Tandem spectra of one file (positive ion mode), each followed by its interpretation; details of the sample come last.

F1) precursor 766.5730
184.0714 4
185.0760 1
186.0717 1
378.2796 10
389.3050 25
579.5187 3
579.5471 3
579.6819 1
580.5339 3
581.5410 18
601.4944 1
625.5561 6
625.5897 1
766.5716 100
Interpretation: Ion formula C44H81NO7P+; adduct and structure open. Likely class: Glycerophospholipids. Estimated probability 0.99. It comes off at 440 s.
Peak formulas, by exact mass: 389.3050 C25H41O3+ | 579.5471 C41H71O+ | 625.5561 C42H73O3+ | 625.5897 C43H77O2+ | 766.5716 C44H81NO7P+ precursor

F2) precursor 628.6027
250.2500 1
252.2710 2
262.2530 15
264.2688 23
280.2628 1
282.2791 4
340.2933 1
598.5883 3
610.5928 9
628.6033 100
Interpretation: Level 3: Cer 42:3;O2 | C42H79NO3 | [M+H-H2O]+. It comes off at 487 s.
Peak formulas, by exact mass: 262.2530 C18H32N+ | 264.2688 C18H34N+ | 280.2628 C18H34NO+ | 282.2791 C18H36NO+ | 610.5928 C42H76NO+ | 628.6033 C42H78NO2+ precursor

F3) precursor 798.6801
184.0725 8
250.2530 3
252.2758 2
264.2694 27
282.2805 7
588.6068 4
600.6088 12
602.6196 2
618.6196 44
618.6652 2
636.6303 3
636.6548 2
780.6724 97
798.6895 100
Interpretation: HexCer 18:1;O2/23:0, C47H91NO8, [M+H]+ (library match). Class: hexosylceramide. It comes off at 490 s.
Peak formulas, by exact mass: 250.2530 C17H32N+ | 264.2694 C18H34N+ | 282.2805 C18H36NO+ | 600.6088 C41H78NO+ | 618.6196 C41H80NO2+ | 780.6724 C47H90NO7+ | 798.6895 C47H92NO8+ precursor

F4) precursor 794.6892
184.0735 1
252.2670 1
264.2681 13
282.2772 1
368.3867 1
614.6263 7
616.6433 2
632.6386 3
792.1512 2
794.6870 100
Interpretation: Ion C48H92NO7+, likely [M+H-H2O]+ of C48H93NO8; structure open. Likely class: Sphingolipids. Estimated probability 0.99. It comes off at 506 s.
Peak formulas, by exact mass: 264.2681 C18H34N+ | 368.3867 C24H50NO+ | 614.6263 C42H80NO+ | 616.6433 C42H82NO+ | 632.6386 C42H82NO2+ | 794.6870 C48H92NO7+ precursor

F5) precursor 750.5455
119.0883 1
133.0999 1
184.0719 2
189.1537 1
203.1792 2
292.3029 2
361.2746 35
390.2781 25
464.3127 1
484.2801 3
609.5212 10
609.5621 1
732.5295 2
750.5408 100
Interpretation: Ion formula C43H77NO7P+; adduct and structure open. Likely class: Glycerophospholipids. Estimated probability 0.99. It comes off at 407 s.
Peak formulas, by exact mass: 203.1792 C15H23+ | 361.2746 C23H37O3+ | 484.2801 C25H43NO6P+ | 732.5295 C43H75NO6P+ | 750.5408 C43H77NO7P+ precursor

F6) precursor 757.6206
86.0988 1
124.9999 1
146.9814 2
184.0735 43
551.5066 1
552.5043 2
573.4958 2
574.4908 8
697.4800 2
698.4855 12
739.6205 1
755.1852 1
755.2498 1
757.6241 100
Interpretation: [M+H]+ of SM 38:2;O2, C43H85N2O6P. Estimated probability 0.98. It comes off at 395 s.
Peak formulas, by exact mass: 184.0735 C5H15NO4P+ | 757.6241 C43H86N2O6P+ precursor

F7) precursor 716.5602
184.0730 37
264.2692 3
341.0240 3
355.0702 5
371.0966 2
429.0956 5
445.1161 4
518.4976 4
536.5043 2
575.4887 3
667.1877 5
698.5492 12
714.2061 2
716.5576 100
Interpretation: Lipid: PC O-32:2 (C40H78NO7P, [M+H]+). It comes off at 359 s.
Peak formulas, by exact mass: 184.0730 C5H15NO4P+ | 264.2692 C18H34N+ | 536.5043 C34H66NO3+ | 698.5492 C40H77NO6P+ | 716.5576 C40H79NO7P+ precursor

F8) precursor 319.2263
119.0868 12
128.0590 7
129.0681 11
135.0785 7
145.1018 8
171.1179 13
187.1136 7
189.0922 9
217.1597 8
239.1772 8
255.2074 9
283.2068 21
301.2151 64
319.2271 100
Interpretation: Ion formula C20H31O3+; adduct and structure open. Estimated probability 1.00. It comes off at 512 s.
Peak formulas, by exact mass: 145.1018 C11H13+ | 171.1179 C13H15+ | 189.0922 C12H13O2+ | 217.1597 C15H21O+ | 283.2068 C20H27O+ | 301.2151 C20H29O2+ | 319.2271 C20H31O3+ precursor

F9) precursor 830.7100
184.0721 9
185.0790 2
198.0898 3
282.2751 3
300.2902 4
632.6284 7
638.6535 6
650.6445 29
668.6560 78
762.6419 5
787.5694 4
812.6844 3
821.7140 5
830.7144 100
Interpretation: Ion C48H96NO9+, likely [M+H]+ of C48H95NO9; structure open. Likely class: Sphingolipids. Estimated probability 0.92. It comes off at 491 s.
Peak formulas, by exact mass: 184.0721 C9H12O4+• | 300.2902 C18H38NO2+ | 650.6445 C42H84NO3+ | 668.6560 C42H86NO4+ | 762.6419 C43H88NO9+ | 830.7144 C48H96NO9+ precursor

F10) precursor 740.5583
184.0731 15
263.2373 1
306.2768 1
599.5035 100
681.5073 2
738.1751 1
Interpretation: Ion formula C42H79NO7P+; adduct and structure open. Estimated probability 0.91. It comes off at 360 s.
Peak formulas, by exact mass: 184.0731 C5H15NO4P+ | 599.5035 C39H67O4+

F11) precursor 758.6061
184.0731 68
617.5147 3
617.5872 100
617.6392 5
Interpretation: Ion formula C43H85NO7P+; adduct and structure open. Estimated probability 0.98. It comes off at 478 s.
Peak formulas, by exact mass: 184.0731 C5H15NO4P+ | 617.5872 C41H77O3+

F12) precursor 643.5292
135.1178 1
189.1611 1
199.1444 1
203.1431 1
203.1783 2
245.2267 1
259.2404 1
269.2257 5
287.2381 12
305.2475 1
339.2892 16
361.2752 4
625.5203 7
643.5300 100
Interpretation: Ion C41H71O5+, likely [M+H]+ of C41H70O5; structure open. Likely class: Glycerolipids. Estimated probability 0.97. It comes off at 457 s.
Peak formulas, by exact mass: 135.1178 C10H15+ | 203.1431 C14H19O+ | 203.1783 C15H23+ | 245.2267 C18H29+ | 269.2257 C20H29+ | 287.2381 C20H31O+ | 305.2475 C20H33O2+ | 339.2892 C21H39O3+ | 361.2752 C23H37O3+ | 625.5203 C41H69O4+ | 643.5300 C41H71O5+ precursor

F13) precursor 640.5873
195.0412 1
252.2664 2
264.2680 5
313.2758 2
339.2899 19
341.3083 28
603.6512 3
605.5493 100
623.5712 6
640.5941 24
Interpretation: Ion formula C39H78NO5+; adduct and structure open. Estimated probability 1.00. It comes off at 510 s.
Peak formulas, by exact mass: 264.2680 C18H34N+ | 339.2899 C21H39O3+ | 341.3083 C24H39N+• | 605.5493 C39H73O4+ | 640.5941 C39H78NO5+ precursor

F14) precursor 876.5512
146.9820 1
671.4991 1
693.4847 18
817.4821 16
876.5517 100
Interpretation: Ion C50H80NNaO8P+, likely [M+Na]+ of C50H80NO8P; structure open. Likely class: Glycerophospholipids. Estimated probability 0.91. It comes off at 343 s.
Peak formulas, by exact mass: 817.4821 C47H71NaO8P+ | 876.5517 C50H80NNaO8P+ precursor

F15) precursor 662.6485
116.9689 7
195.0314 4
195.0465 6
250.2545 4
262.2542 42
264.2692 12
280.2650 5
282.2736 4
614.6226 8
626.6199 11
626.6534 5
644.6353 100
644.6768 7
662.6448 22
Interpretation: Ion C43H84NO3+, likely [M+H]+ of C43H83NO3; structure open. Estimated probability 0.96. It comes off at 525 s.
Peak formulas, by exact mass: 250.2545 C17H32N+ | 262.2542 C18H32N+ | 264.2692 C18H34N+ | 280.2650 C18H34NO+ | 614.6226 C42H80NO+ | 626.6199 C43H80NO+ | 644.6353 C43H82NO2+ | 662.6448 C43H84NO3+ precursor

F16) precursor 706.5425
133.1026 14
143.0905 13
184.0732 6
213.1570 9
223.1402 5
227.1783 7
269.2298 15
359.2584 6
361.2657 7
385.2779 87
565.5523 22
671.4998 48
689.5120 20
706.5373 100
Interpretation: Ion formula C45H72NO5+; adduct and structure open. Likely class: Glycerolipids. Estimated probability 0.95. It comes off at 424 s.
Peak formulas, by exact mass: 227.1783 C17H23+ | 359.2584 C23H35O3+ | 385.2779 C28H35N+• | 671.4998 C45H67O4+ | 689.5120 C45H69O5+ | 706.5373 C45H72NO5+ precursor

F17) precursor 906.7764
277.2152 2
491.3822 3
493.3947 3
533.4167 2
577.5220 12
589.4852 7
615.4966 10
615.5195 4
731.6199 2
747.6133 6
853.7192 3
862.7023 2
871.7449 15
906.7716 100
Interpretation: Tentative composition C55H104NO8+. It comes off at 531 s.
Peak formulas, by exact mass: 277.2152 C18H29O2+ | 577.5220 C37H69O4+ | 589.4852 C37H65O5+ | 615.5195 C36H71O7+ | 731.6199 C46H83O6+ | 747.6133 C46H83O7+ | 871.7449 C55H99O7+ | 906.7716 C55H104NO8+ precursor

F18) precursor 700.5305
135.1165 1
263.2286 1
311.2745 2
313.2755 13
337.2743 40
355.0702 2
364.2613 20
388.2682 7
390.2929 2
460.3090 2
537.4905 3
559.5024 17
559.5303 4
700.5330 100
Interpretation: Ion formula C39H75NO7P+; adduct and structure open. Likely class: Glycerophospholipids. Estimated probability 1.00. It comes off at 404 s.
Peak formulas, by exact mass: 313.2755 C19H37O3+ | 337.2743 C21H37O3+ | 364.2613 C18H39NO4P+ | 537.4905 C34H65O4+ | 700.5330 C39H75NO7P+ precursor

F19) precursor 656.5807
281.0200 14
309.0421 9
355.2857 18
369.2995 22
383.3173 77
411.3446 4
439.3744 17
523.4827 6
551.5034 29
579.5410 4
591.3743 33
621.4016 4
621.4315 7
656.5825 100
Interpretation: Ion C39H78NO6+, likely [M+NH4]+ of C39H74O6; structure open. Estimated probability 0.91. It comes off at 527 s.
Peak formulas, by exact mass: 355.2857 C21H39O4+ | 369.2995 C22H41O4+ | 383.3173 C23H43O4+ | 411.3446 C25H47O4+ | 551.5034 C35H67O4+ | 656.5825 C39H78NO6+ precursor

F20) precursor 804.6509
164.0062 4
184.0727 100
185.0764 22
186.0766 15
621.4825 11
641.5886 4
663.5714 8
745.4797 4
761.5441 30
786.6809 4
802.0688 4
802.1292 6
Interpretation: phosphatidylcholine; PC 37:0; C45H90NO8P; [M+H]+. It comes off at 473 s.
Peak formulas, by exact mass: 184.0727 C5H15NO4P+ | 621.4825 C34H70O7P+ | 641.5886 C43H77O3+ | 663.5714 C38H80O6P+

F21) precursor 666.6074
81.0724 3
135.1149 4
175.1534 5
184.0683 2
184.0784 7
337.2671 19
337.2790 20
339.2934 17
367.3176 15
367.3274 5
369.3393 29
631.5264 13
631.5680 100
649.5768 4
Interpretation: Ion C41H80NO5+, likely [M+NH4]+ of C41H76O5; structure open. Likely class: Glycerolipids. Estimated probability 0.97. It comes off at 512 s.
Peak formulas, by exact mass: 337.2790 C24H35N+• | 339.2934 C24H37N+• | 631.5680 C41H75O4+ | 649.5768 C41H77O5+

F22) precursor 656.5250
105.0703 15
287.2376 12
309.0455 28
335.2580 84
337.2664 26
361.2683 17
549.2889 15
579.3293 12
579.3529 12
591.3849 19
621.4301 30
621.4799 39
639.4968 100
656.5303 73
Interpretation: Ion C41H70NO5+, likely [M+NH4]+ of C41H66O5; structure open. Likely class: Glycerolipids. Estimated probability 0.90. It comes off at 417 s.
Peak formulas, by exact mass: 105.0703 C8H9+ | 287.2376 C20H31O+ | 335.2580 C21H35O3+ | 639.4968 C41H67O5+ | 656.5303 C41H70NO5+ precursor

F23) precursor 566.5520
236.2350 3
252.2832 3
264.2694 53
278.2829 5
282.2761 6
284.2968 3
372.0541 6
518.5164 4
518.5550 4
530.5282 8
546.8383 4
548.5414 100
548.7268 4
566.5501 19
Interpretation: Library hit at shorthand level: Cer 18:1;O2/18:0 | C36H71NO3 | [M+H]+. It comes off at 447 s.
Peak formulas, by exact mass: 264.2694 C18H34N+ | 284.2968 C18H38NO+ | 530.5282 C36H68NO+ | 548.5414 C36H70NO2+ | 566.5501 C36H72NO3+ precursor

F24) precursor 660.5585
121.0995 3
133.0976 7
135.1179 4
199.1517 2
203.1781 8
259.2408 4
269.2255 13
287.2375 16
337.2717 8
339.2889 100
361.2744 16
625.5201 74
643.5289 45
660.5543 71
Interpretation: Ion C41H74NO5+, likely [M+NH4]+ of C41H70O5; structure open. Likely class: Glycerolipids. Estimated probability 0.99. It comes off at 460 s.
Peak formulas, by exact mass: 269.2255 C20H29+ | 287.2375 C20H31O+ | 339.2889 C21H39O3+ | 361.2744 C23H37O3+ | 625.5201 C41H69O4+ | 643.5289 C41H71O5+ | 660.5543 C41H74NO5+ precursor

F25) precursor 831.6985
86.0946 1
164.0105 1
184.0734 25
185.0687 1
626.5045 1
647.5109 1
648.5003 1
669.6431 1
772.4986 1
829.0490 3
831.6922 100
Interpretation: Ion C47H96N2O7P+, likely [M+H]+ of C47H95N2O7P; structure open. Estimated probability 0.93. It comes off at 481 s.
Peak formulas, by exact mass: 184.0734 C5H15NO4P+ | 647.5109 C35H72N2O6P+ | 831.6922 C47H96N2O7P+ precursor

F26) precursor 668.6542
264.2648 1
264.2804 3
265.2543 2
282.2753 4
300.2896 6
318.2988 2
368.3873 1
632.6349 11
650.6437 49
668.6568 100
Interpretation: Ion formula C42H86NO4+; adduct and structure open. Likely class: Sphingolipids. Estimated probability 1.00. It comes off at 490 s.
Peak formulas, by exact mass: 265.2543 C18H33O+ | 300.2896 C18H38NO2+ | 632.6349 C42H82NO2+ | 650.6437 C42H84NO3+ | 668.6568 C42H86NO4+ precursor

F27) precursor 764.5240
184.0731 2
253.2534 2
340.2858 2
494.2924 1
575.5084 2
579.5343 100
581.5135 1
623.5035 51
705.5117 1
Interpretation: [M+H]+ of PE 38:6, C43H74NO8P (rule-based lipid annotation). It comes off at 378 s.
Peak formulas, by exact mass: 579.5343 C37H71O4+ | 623.5035 C41H67O4+

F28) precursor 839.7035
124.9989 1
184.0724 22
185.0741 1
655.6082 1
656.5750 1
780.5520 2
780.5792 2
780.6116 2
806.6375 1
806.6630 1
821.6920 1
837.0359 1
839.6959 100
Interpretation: SM 44:3;O2, C49H95N2O6P, [M+H]+; sphingomyelin by its class-specific fragments. It comes off at 470 s.
Peak formulas, by exact mass: 184.0724 C5H15NO4P+ | 656.5750 C39H79NO4P+ | 821.6920 C49H94N2O5P+ | 839.6959 C49H96N2O6P+ precursor

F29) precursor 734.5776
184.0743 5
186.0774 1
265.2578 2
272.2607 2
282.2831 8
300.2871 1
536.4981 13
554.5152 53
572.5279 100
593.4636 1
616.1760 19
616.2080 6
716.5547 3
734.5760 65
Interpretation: Ion C40H80NO10+, likely [M+H]+ of C40H79NO10; structure open. Likely class: Sphingolipids. Estimated probability 1.00. It comes off at 342 s.
Peak formulas, by exact mass: 536.4981 C38H64O+• | 554.5152 C34H68NO4+ | 572.5279 C34H70NO5+ | 734.5760 C40H80NO10+ precursor

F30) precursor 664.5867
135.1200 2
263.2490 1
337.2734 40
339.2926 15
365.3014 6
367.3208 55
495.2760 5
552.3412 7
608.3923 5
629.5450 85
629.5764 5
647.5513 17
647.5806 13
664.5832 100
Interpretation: Head-group and chain ions give diacylglycerol: DG 18:2_20:1, C41H74O5, [M+NH4]+. It comes off at 490 s.
Peak formulas, by exact mass: 337.2734 C21H37O3+ | 339.2926 C24H37N+• | 367.3208 C23H43O3+ | 664.5832 C41H78NO5+ precursor

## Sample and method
Organism or sample type: Rattus norvegicus
Method: QTOF positive mode
Material: plasma
Data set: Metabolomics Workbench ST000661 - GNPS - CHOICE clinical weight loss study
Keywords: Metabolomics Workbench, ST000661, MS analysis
